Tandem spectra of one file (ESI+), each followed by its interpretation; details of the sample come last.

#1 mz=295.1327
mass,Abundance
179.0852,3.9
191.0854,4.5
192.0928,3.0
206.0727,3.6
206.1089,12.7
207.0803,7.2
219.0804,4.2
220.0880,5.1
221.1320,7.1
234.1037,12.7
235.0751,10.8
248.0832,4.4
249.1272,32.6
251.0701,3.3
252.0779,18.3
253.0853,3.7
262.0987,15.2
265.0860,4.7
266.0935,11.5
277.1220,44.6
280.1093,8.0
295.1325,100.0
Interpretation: C19H19O3+; most likely C19H18O3 as [M+H]+. No structure assigned. Estimated probability 0.96. CE 27.5.
Peak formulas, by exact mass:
  295.1325 precursor
  280.1093 C18H16O3+•
  277.1220 C19H17O2+ loss of H2O
  266.0935 C17H14O3+•
  265.0860 C17H13O3+ loss of C2H6
  262.0987 C18H14O2+•
  252.0779 C16H12O3+•
  251.0701 C16H11O3+ loss of C3H8
  249.1272 C18H17O+ loss of CH2O2
  235.0751 C16H11O2+ loss of C3H8O
  234.1037 C17H14O+•
  221.1320 C17H17+ loss of C2H2O3
  220.0880 C16H12O+•
  219.0804 C16H11O+ loss of C3H8O2
  207.0803 C15H11O+ loss of C4H8O2
  206.1089 C16H14+•
  191.0854 C15H11+
  179.0852 C14H11+
Ranked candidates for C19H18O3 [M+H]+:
  Cc1coc2c1C(O)C(=O)c1c-2ccc2c1C=CCC2(C)C (in silico), p=0.12
  none of these, p=0.88

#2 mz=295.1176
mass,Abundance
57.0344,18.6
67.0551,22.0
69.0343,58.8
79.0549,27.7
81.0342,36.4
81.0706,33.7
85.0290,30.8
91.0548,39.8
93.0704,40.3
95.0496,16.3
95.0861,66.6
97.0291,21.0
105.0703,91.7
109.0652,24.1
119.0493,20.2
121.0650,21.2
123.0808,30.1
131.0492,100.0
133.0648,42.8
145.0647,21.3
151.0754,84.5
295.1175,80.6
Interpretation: The ion is C15H19O6+. Estimated probability 1.00. CE 27.5.
Peak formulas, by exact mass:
  295.1175 precursor
  151.0754 C9H11O2+
  145.0647 C10H9O+
  133.0648 C9H9O+
  131.0492 C9H7O+
  123.0808 C8H11O+
  121.0650 C8H9O+
  119.0493 C8H7O+
  109.0652 C7H9O+
  105.0703 C8H9+
  97.0291 C5H5O2+
  95.0861 C7H11+
  95.0496 C6H7O+
  93.0704 C7H9+
  91.0548 C7H7+
  85.0290 C4H5O2+
  81.0706 C6H9+
  81.0342 C5H5O+
  79.0549 C6H7+
  69.0343 C4H5O+
  67.0551 C5H7+
  57.0344 C3H5O+

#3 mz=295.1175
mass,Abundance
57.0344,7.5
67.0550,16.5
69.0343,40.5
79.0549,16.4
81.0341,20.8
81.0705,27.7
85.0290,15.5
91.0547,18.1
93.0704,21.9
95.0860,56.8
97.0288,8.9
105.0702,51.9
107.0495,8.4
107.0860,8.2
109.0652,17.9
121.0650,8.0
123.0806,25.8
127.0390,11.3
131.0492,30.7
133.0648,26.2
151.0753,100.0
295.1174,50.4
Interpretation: The ion is C15H19O6+. Estimated probability 1.00. CE 27.5.
Peak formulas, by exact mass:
  295.1174 precursor
  151.0753 C9H11O2+
  133.0648 C9H9O+
  131.0492 C9H7O+
  127.0390 C6H7O3+
  123.0806 C8H11O+
  121.0650 C8H9O+
  109.0652 C7H9O+
  107.0860 C8H11+
  107.0495 C7H7O+
  105.0702 C8H9+
  97.0288 C5H5O2+
  95.0860 C7H11+
  93.0704 C7H9+
  91.0547 C7H7+
  85.0290 C4H5O2+
  81.0705 C6H9+
  81.0341 C5H5O+
  79.0549 C6H7+
  69.0343 C4H5O+
  67.0550 C5H7+
  57.0344 C3H5O+

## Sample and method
Species named by the depositors: Leonurus japonicus
Instrument: Q Exactive
Title: Reference metabolome of Leonurus japonicus, several tissues, redundant spectra removed
